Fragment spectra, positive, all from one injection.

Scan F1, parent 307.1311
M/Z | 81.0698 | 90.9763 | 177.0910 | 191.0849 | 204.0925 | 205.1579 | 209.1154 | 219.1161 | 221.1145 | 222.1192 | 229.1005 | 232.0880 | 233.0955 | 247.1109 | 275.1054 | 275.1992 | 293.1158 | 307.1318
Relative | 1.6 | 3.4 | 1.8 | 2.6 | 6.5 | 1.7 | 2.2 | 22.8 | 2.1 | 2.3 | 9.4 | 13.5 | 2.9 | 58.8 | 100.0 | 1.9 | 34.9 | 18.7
Ion formula probably C20H19O3+. Elutes at 10.3 min.
Annotated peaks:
- 307.1318 C20H19O3+ (precursor)
- 293.1158 C19H17O3+ loss of CH2
- 275.1054 C19H15O2+ loss of CH4O
- 247.1109 C18H15O+ loss of C2H4O2
- 232.0880 C17H12O+•
- 229.1005 C18H13+ loss of C2H6O3
- 219.1161 C17H15+ loss of C3H4O3

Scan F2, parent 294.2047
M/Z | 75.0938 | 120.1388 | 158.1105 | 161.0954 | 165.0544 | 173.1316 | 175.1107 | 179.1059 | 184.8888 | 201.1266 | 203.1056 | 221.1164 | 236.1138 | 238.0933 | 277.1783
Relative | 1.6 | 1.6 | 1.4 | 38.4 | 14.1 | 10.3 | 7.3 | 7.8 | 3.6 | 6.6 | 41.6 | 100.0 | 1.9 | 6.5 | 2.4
Ion formula C17H28NO3+; adduct and structure open. Elutes at 10.4 min.
Annotated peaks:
- 221.1164 C13H17O3+ loss of C4H11N
- 201.1266 C14H17O+ loss of C3H11NO2
- 179.1059 C11H15O2+
- 175.1107 C12H15O+
- 173.1316 C13H17+
- 165.0544 C9H9O3+
- 161.0954 C11H13O+

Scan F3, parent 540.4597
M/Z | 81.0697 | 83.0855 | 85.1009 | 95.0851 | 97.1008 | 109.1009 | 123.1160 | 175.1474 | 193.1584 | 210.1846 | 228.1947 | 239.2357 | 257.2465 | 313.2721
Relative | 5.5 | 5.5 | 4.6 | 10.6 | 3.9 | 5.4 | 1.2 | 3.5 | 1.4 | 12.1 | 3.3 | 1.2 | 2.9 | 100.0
Ion formula probably C32H62NO5+. Elutes at 10.4 min.
Annotated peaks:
- 313.2721 C19H37O3+
- 210.1846 C13H24NO+
- 109.1009 C8H13+
- 95.0851 C7H11+
- 85.1009 C6H13+
- 83.0855 C6H11+
- 81.0697 C6H9+

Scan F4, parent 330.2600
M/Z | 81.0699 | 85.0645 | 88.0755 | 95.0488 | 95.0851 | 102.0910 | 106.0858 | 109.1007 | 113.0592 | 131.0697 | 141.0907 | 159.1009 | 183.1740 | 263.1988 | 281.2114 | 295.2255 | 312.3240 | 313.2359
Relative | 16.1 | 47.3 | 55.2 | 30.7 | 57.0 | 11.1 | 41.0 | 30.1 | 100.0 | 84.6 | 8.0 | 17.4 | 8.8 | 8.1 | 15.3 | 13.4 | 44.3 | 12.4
Ion formula C16H37NNaO4+; adduct and structure open. This ion alone may not settle the call. Elutes at 10.4 min.
Annotated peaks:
- 159.1009 C8H15O3+
- 141.0907 C8H13O2+
- 131.0697 C6H11O3+
- 113.0592 C6H9O2+
- 109.1007 C8H13+
- 106.0858 C4H12NO2+
- 102.0910 C5H12NO+
- 95.0851 C7H11+
- 95.0488 C6H7O+
- 88.0755 C4H10NO+
- 85.0645 C5H9O+
- 81.0699 C6H9+

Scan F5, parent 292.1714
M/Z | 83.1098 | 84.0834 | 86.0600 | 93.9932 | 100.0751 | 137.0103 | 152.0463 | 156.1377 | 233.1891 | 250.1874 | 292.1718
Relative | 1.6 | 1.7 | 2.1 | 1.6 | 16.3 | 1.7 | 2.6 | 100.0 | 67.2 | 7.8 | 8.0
Ion formula C17H26NOS+; adduct and structure open. This ion alone may not settle the call. Elutes at 10.4 min.
Annotated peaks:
- 292.1718 C17H26NOS+ (precursor)
- 233.1891 C16H25O+ loss of CHNS
- 156.1377 C9H18NO+
- 100.0751 C5H10NO+

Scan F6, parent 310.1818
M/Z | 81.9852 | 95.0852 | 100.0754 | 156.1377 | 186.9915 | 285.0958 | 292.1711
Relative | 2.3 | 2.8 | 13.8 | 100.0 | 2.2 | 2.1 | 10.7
Likely formula C17H27NO2S ([M+H]+, ion C17H28NO2S+). Elutes at 10.4 min.
Annotated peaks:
- 292.1711 C17H26NOS+ loss of H2O
- 156.1377 C9H18NO+
- 100.0754 C5H10NO+

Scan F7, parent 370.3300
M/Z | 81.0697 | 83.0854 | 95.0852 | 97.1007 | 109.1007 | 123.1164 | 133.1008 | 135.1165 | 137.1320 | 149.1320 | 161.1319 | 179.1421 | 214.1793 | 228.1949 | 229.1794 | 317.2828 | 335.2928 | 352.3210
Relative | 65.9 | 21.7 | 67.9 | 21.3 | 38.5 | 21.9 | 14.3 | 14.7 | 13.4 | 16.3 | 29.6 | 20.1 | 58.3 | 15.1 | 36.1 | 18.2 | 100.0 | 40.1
Ion formula C22H44NO3+; adduct and structure open. Elutes at 10.5 min.
Annotated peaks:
- 335.2928 C22H39O2+ loss of H2O + NH3
- 317.2828 C22H37O+ loss of 2 H2O + NH3
- 229.1794 C13H25O3+
- 228.1949 C13H26NO2+
- 214.1793 C12H24NO2+
- 179.1421 C12H19O+
- 161.1319 C12H17+
- 149.1320 C11H17+
- 137.1320 C10H17+
- 135.1165 C10H15+
- 133.1008 C10H13+
- 123.1164 C9H15+
- 109.1007 C8H13+
- 97.1007 C7H13+
- 95.0852 C7H11+
- 83.0854 C6H11+
- 81.0697 C6H9+

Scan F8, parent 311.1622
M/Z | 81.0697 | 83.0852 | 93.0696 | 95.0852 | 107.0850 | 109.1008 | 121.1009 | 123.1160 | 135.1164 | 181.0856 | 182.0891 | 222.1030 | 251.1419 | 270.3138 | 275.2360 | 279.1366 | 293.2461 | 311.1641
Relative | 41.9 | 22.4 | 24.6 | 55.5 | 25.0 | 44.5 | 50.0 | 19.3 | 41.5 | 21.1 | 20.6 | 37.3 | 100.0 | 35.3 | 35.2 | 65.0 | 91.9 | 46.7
Ion formula C20H23O3+; adduct and structure open. Elutes at 10.6 min.
Annotated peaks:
- 311.1641 C20H23O3+ (precursor)
- 279.1366 C19H19O2+ loss of CH4O
- 251.1419 C18H19O+ loss of C2H4O2
- 222.1030 C16H14O+•
- 181.0856 C10H13O3+
- 135.1164 C10H15+
- 123.1160 C9H15+
- 121.1009 C9H13+
- 109.1008 C8H13+
- 107.0850 C8H11+
- 95.0852 C7H11+
- 93.0696 C7H9+
- 83.0852 C6H11+
- 81.0697 C6H9+

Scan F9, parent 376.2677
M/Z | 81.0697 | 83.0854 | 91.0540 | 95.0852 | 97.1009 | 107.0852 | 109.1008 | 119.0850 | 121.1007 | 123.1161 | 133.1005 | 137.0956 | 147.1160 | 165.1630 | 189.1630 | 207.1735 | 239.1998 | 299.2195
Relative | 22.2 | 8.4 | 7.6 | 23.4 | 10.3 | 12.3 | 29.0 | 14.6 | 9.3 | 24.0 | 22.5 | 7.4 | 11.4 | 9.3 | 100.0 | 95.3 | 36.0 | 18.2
Likely formula C19H34O6 ([M+NH4]+, ion C19H38NO6+). Elutes at 10.6 min.
Annotated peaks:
- 299.2195 C17H31O4+ loss of C2H7NO2
- 239.1998 C15H27O2+
- 189.1630 C14H21+
- 165.1630 C12H21+
- 147.1160 C11H15+
- 137.0956 C9H13O+
- 133.1005 C10H13+
- 123.1161 C9H15+
- 121.1007 C9H13+
- 119.0850 C9H11+
- 109.1008 C8H13+
- 107.0852 C8H11+
- 97.1009 C7H13+
- 95.0852 C7H11+
- 91.0540 C7H7+
- 83.0854 C6H11+
- 81.0697 C6H9+

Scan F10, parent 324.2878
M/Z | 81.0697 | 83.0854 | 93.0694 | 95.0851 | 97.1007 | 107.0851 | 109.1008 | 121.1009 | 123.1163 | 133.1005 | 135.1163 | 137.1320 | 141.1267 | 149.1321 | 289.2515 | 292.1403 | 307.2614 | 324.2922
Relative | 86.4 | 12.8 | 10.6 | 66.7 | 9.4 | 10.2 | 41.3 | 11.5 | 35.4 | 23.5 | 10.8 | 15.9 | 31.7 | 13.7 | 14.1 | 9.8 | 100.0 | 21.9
Ion formula C20H38NO2+; adduct and structure open. Elutes at 10.6 min.
Annotated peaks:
- 324.2922 C20H38NO2+ (precursor)
- 307.2614 C20H35O2+ loss of NH3
- 289.2515 C20H33O+ loss of H2O + NH3
- 149.1321 C11H17+
- 141.1267 C9H17O+
- 137.1320 C10H17+
- 135.1163 C10H15+
- 133.1005 C10H13+
- 123.1163 C9H15+
- 121.1009 C9H13+
- 109.1008 C8H13+
- 107.0851 C8H11+
- 97.1007 C7H13+
- 95.0851 C7H11+
- 93.0694 C7H9+
- 83.0854 C6H11+
- 81.0697 C6H9+

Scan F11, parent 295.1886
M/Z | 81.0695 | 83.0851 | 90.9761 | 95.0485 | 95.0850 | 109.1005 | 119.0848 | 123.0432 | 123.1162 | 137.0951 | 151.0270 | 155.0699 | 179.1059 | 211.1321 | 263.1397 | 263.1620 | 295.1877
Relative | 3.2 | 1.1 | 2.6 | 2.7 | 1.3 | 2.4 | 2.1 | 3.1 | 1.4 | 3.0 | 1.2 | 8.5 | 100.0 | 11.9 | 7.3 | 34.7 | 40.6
Likely formula C17H26O4 ([M+H]+, ion C17H27O4+). Elutes at 10.7 min.
Annotated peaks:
- 295.1877 C17H27O4+ (precursor)
- 263.1620 C16H23O3+ loss of CH4O
- 211.1321 C12H19O3+ loss of C5H8O
- 179.1059 C11H15O2+
- 155.0699 C8H11O3+

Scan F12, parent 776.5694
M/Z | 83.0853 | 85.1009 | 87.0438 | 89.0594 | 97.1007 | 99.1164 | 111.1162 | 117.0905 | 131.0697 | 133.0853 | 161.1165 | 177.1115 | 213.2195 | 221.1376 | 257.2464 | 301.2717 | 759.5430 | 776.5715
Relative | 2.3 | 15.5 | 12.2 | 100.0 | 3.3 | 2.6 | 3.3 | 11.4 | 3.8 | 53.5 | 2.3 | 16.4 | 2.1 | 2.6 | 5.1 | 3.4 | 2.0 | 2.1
Likely formula C38H78O14 ([M+NH4]+, ion C38H82NO14+). Likely class: Organooxygen compounds. Elutes at 10.7 min.
Annotated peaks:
- 776.5715 C38H82NO14+ (precursor)
- 257.2464 C16H33O2+
- 177.1115 C8H17O4+
- 133.0853 C6H13O3+
- 117.0905 C6H13O2+
- 89.0594 C4H9O2+
- 87.0438 C4H7O2+
- 85.1009 C6H13+
Possible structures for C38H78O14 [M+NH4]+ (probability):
- CCCCCCCCCCCCOCCOCCOCCOCCOCCOCCOCCOCCOCCOCCOCCOCCOCCO 0.30
- something else 0.70

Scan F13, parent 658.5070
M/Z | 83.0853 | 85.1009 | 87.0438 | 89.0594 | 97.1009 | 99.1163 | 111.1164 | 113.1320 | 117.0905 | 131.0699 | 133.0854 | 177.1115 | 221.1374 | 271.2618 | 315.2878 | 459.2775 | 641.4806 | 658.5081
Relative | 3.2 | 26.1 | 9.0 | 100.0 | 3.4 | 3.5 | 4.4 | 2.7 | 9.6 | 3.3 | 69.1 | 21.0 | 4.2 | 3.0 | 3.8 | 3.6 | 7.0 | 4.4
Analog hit: Polidocanol | CCCCCCCCCCCCOCCOCCOCCOCCOCCOCCOCCOCCOCCO | [M+NH4]+ | delta +58.0419 | +C3H6O. (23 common, 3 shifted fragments) Likely C33H68O11, observed as [M+NH4]+. The formula is firmer than the structure. Elutes at 10.8 min.
Annotated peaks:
- 658.5081 C33H72NO11+ (precursor)
- 641.4806 C33H69O11+ loss of NH3
- 315.2878 C19H39O3+
- 271.2618 C17H35O2+
- 221.1374 C10H21O5+
- 177.1115 C8H17O4+
- 133.0854 C6H13O3+
- 131.0699 C6H11O3+
- 117.0905 C6H13O2+
- 113.1320 C8H17+
- 111.1164 C8H15+
- 99.1163 C7H15+
- 97.1009 C7H13+
- 89.0594 C4H9O2+
- 87.0438 C4H7O2+
- 85.1009 C6H13+
- 83.0853 C6H11+

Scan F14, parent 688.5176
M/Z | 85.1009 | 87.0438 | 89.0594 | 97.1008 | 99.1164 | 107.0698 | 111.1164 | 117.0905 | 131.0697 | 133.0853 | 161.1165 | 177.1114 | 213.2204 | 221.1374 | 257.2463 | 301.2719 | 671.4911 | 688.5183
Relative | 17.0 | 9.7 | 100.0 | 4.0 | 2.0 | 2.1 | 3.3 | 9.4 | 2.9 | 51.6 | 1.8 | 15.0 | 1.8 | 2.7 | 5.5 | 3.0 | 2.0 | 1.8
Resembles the [M+NH4]+ spectrum of Polidocanol (CCCCCCCCCCCCOCCOCCOCCOCCOCCOCCOCCOCCOCCO, m/z 600.4681); the precursor differs by +C4H8O2. 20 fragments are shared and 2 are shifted. Ion C34H74NO12+, neutral C34H70O12. The scaffold is a hypothesis. Elutes at 10.8 min.
Annotated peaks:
- 688.5183 C34H74NO12+ (precursor)
- 671.4911 C34H71O12+ loss of NH3
- 301.2719 C18H37O3+
- 257.2463 C16H33O2+
- 221.1374 C10H21O5+
- 213.2204 C14H29O+
- 177.1114 C8H17O4+
- 161.1165 C8H17O3+
- 133.0853 C6H13O3+
- 131.0697 C6H11O3+
- 117.0905 C6H13O2+
- 111.1164 C8H15+
- 107.0698 C4H11O3+
- 99.1164 C7H15+
- 97.1008 C7H13+
- 89.0594 C4H9O2+
- 87.0438 C4H7O2+
- 85.1009 C6H13+

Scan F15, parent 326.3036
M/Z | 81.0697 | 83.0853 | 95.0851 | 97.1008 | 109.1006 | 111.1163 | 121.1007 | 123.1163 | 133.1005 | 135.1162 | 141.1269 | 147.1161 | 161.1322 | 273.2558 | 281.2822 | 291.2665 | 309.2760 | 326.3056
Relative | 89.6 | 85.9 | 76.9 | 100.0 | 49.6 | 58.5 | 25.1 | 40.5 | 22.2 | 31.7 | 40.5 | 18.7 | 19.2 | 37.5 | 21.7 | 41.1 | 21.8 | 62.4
Ion formula C20H40NO2+; adduct and structure open. Elutes at 10.8 min.
Annotated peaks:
- 326.3056 C20H40NO2+ (precursor)
- 291.2665 C20H35O+ loss of H2O + NH3
- 281.2822 C19H37O+ loss of CH3NO
- 273.2558 C20H33+ loss of 2 H2O + NH3
- 161.1322 C12H17+
- 147.1161 C11H15+
- 141.1269 C9H17O+
- 135.1162 C10H15+
- 133.1005 C10H13+
- 123.1163 C9H15+
- 121.1007 C9H13+
- 111.1163 C8H15+
- 109.1006 C8H13+
- 97.1008 C7H13+
- 95.0851 C7H11+
- 83.0853 C6H11+
- 81.0697 C6H9+

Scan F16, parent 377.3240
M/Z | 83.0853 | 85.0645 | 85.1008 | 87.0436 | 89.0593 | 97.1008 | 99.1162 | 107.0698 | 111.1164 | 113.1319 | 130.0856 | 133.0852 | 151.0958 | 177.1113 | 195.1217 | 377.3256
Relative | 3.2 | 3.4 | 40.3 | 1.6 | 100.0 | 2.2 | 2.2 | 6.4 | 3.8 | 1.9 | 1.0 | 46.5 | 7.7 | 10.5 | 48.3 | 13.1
Ion formula C21H45O5+; adduct and structure open. Likely class: Organooxygen compounds. Elutes at 10.9 min.
Annotated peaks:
- 377.3256 C21H45O5+ (precursor)
- 195.1217 C8H19O5+
- 151.0958 C6H15O4+
- 107.0698 C4H11O3+
- 85.1008 C6H13+

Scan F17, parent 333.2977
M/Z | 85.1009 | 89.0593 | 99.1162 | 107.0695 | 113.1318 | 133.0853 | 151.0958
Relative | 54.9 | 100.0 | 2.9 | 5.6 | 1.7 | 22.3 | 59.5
Ion formula C19H41O4+; adduct and structure open. Elutes at 10.9 min.
Annotated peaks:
- 151.0958 C6H15O4+
- 107.0695 C4H11O3+
- 85.1009 C6H13+

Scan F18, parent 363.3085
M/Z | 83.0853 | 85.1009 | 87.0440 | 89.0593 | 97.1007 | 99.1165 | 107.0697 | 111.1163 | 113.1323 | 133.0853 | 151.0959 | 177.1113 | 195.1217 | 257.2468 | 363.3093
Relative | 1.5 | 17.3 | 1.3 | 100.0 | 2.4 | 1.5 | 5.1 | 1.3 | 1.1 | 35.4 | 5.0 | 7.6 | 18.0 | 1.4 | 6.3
Ion formula C20H43O5+; adduct and structure open. Likely class: Organooxygen compounds. Elutes at 10.9 min.
Annotated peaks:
- 363.3093 C20H43O5+ (precursor)
- 195.1217 C8H19O5+
- 151.0959 C6H15O4+
- 107.0697 C4H11O3+
- 85.1009 C6H13+

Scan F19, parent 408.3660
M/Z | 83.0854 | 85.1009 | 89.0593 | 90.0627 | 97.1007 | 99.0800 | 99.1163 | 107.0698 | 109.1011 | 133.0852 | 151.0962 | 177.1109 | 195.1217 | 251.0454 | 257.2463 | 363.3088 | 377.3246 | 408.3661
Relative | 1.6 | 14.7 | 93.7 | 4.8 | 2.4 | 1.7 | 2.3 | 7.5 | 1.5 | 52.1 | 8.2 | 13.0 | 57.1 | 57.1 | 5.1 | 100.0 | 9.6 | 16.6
Likely formula C22H46O5 ([M+NH4]+, ion C22H50NO5+). Elutes at 10.9 min.
Annotated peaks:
- 408.3661 C22H50NO5+ (precursor)
- 377.3246 C21H45O5+ loss of CH5N
- 363.3088 C20H43O5+ loss of C2H7N
- 195.1217 C8H19O5+
- 151.0962 C6H15O4+
- 107.0698 C4H11O3+
- 85.1009 C6H13+
Possible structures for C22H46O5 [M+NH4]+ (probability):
- 2-[2-[2-(2-tetradecoxyethoxy)ethoxy]ethoxy]ethanol, CCCCCCCCCCCCCCOCCOCCOCCOCCO 0.23
- something else 0.77

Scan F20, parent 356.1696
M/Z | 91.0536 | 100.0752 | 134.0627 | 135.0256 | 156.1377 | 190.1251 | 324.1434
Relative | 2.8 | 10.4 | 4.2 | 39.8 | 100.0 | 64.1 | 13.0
Level 4: C18H29NO2S2 | [M+H]+. Elutes at 11.0 min.
Annotated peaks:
- 324.1434 C17H26NOS2+ loss of CH4O
- 190.1251 C9H20NOS+
- 156.1377 C9H18NO+
- 135.0256 C8H7S+
- 134.0627 C5H12NOS+
- 100.0752 C5H10NO+

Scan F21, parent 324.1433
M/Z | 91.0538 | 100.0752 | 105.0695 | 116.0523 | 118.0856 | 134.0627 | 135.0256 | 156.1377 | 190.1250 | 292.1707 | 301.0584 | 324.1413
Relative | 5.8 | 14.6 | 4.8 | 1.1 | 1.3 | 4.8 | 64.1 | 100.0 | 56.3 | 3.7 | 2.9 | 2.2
Ion C17H26NOS2+; neutral C17H25NOS2, RDBE 6; structure open. Elutes at 11.0 min.
Annotated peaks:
- 324.1413 C17H26NOS2+ (precursor)
- 190.1250 C9H20NOS+
- 156.1377 C9H18NO+
- 135.0256 C8H7S+
- 134.0627 C5H12NOS+
- 105.0695 C8H9+
- 100.0752 C5H10NO+
- 91.0538 C7H7+

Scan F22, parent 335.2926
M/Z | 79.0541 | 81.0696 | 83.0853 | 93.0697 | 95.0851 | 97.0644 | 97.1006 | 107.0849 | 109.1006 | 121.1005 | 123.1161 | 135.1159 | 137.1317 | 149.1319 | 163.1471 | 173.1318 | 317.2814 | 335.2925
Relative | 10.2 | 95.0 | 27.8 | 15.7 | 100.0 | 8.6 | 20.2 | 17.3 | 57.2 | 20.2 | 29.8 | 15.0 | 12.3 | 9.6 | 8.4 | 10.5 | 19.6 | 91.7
Ion formula C22H39O2+; adduct and structure open. Elutes at 11.0 min.
Annotated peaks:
- 335.2925 C22H39O2+ (precursor)
- 317.2814 C22H37O+ loss of H2O
- 173.1318 C13H17+
- 163.1471 C12H19+
- 149.1319 C11H17+
- 137.1317 C10H17+
- 135.1159 C10H15+
- 123.1161 C9H15+
- 121.1005 C9H13+
- 109.1006 C8H13+
- 107.0849 C8H11+
- 97.1006 C7H13+
- 97.0644 C6H9O+
- 95.0851 C7H11+
- 93.0697 C7H9+
- 83.0853 C6H11+
- 81.0696 C6H9+
- 79.0541 C6H7+

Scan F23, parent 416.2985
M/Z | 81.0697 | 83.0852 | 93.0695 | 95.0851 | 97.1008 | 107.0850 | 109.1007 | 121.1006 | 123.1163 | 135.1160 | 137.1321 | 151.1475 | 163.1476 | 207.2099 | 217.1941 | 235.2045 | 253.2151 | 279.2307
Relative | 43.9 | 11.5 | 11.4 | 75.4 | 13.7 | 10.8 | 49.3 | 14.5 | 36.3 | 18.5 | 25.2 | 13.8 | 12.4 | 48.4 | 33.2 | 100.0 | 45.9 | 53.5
Likely formula C22H38O6 ([M+NH4]+, ion C22H42NO6+). Elutes at 11.0 min.
Annotated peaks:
- 279.2307 C18H31O2+
- 253.2151 C16H29O2+
- 235.2045 C16H27O+
- 217.1941 C16H25+
- 207.2099 C15H27+
- 163.1476 C12H19+
- 151.1475 C11H19+
- 137.1321 C10H17+
- 135.1160 C10H15+
- 123.1163 C9H15+
- 121.1006 C9H13+
- 109.1007 C8H13+
- 107.0850 C8H11+
- 97.1008 C7H13+
- 95.0851 C7H11+
- 93.0695 C7H9+
- 83.0852 C6H11+
- 81.0697 C6H9+

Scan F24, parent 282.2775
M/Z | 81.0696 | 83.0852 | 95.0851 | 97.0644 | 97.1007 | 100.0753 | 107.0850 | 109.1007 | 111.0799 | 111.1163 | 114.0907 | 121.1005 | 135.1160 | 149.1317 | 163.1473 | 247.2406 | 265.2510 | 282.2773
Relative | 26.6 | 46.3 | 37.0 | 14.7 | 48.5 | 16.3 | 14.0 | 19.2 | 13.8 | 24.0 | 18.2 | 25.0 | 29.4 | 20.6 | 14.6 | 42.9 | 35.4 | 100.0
Ion formula C18H36NO+; adduct and structure open. Possibly formed in the source. Elutes at 11.2 min.
Annotated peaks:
- 282.2773 C18H36NO+ (precursor)
- 265.2510 C18H33O+ loss of NH3
- 247.2406 C18H31+ loss of H2O + NH3
- 149.1317 C11H17+
- 135.1160 C10H15+
- 121.1005 C9H13+
- 114.0907 C6H12NO+
- 111.1163 C8H15+
- 111.0799 C7H11O+
- 109.1007 C8H13+
- 107.0850 C8H11+
- 100.0753 C5H10NO+
- 97.1007 C7H13+
- 97.0644 C6H9O+
- 95.0851 C7H11+
- 83.0852 C6H11+
- 81.0696 C6H9+

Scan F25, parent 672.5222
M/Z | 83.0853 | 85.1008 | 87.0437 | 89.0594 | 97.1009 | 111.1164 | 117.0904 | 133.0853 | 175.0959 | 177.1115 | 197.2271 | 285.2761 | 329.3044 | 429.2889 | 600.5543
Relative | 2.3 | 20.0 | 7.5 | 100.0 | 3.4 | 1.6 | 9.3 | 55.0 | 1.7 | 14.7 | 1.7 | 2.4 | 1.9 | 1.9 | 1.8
Likely formula C34H70O11 ([M+NH4]+, ion C34H74NO11+). Likely class: Organooxygen compounds. Elutes at 11.3 min.
Annotated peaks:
- 177.1115 C8H17O4+
- 133.0853 C6H13O3+
- 117.0904 C6H13O2+
- 89.0594 C4H9O2+
- 87.0437 C4H7O2+
- 85.1008 C6H13+
Possible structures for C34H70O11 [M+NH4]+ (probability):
- CCCCCCCCCCCCCCOCCOCCOCCOCCOCCOCCOCCOCCOCCOCCO 0.50
- something else 0.50

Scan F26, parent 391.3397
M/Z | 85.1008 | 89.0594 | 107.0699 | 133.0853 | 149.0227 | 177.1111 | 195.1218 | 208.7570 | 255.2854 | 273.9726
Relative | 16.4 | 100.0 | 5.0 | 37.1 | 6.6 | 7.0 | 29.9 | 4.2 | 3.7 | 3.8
Ion formula C22H47O5+; adduct and structure open. Likely class: Organooxygen compounds. Elutes at 11.3 min.
Annotated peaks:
- 195.1218 C8H19O5+
- 107.0699 C4H11O3+
- 85.1008 C6H13+

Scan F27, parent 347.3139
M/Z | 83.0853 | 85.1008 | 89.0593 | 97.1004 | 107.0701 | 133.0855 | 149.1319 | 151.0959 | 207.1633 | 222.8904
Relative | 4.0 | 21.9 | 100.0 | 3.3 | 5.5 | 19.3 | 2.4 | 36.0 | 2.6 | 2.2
Ion formula C20H43O4+; adduct and structure open. Likely class: Organooxygen compounds. Elutes at 11.4 min.
Annotated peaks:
- 151.0959 C6H15O4+
- 107.0701 C4H11O3+
- 85.1008 C6H13+
- 83.0853 C6H11+

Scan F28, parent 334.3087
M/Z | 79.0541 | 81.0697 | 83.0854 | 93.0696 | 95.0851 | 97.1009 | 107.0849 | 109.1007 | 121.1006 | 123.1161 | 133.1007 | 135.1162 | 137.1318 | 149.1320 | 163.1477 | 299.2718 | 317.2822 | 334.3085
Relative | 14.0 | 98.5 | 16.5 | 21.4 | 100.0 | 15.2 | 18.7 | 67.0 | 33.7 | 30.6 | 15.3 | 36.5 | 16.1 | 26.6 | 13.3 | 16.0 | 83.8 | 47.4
Ion formula C22H40NO+; adduct and structure open. Elutes at 11.4 min.
Annotated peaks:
- 334.3085 C22H40NO+ (precursor)
- 317.2822 C22H37O+ loss of NH3
- 299.2718 C22H35+ loss of H2O + NH3
- 163.1477 C12H19+
- 149.1320 C11H17+
- 137.1318 C10H17+
- 135.1162 C10H15+
- 133.1007 C10H13+
- 123.1161 C9H15+
- 121.1006 C9H13+
- 109.1007 C8H13+
- 107.0849 C8H11+
- 97.1009 C7H13+
- 95.0851 C7H11+
- 93.0696 C7H9+
- 83.0854 C6H11+
- 81.0697 C6H9+
- 79.0541 C6H7+

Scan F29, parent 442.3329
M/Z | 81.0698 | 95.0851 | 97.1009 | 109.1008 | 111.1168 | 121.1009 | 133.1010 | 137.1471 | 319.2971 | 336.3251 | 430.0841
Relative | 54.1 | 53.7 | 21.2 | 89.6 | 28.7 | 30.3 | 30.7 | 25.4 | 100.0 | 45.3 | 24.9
Ion formula probably C25H48NO3S+. Elutes at 11.4 min.
Annotated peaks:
- 336.3251 C22H42NO+
- 319.2971 C22H39O+
- 133.1010 C10H13+
- 121.1009 C9H13+
- 111.1168 C8H15+
- 109.1008 C8H13+
- 97.1009 C7H13+
- 95.0851 C7H11+
- 81.0698 C6H9+

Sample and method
Source given for the study: environmental samples
Acquired on: Q Exactive
Study design: Non-targeted LC-MS/MS of dissolved organic matter extracted from Amazon rain-forest soil water. Samples appear to be taken at several sites, replicate plots and depths or times, alongside blanks and QC runs.
Preparation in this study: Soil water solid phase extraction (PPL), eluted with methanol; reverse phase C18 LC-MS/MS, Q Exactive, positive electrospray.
Extract: solid phase extraction (PPL), methanol
Setting: Amazon rain-forest soil
Material: soil dissolved organic matter
Method: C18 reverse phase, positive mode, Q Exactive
Study: Soil DOM
MassIVE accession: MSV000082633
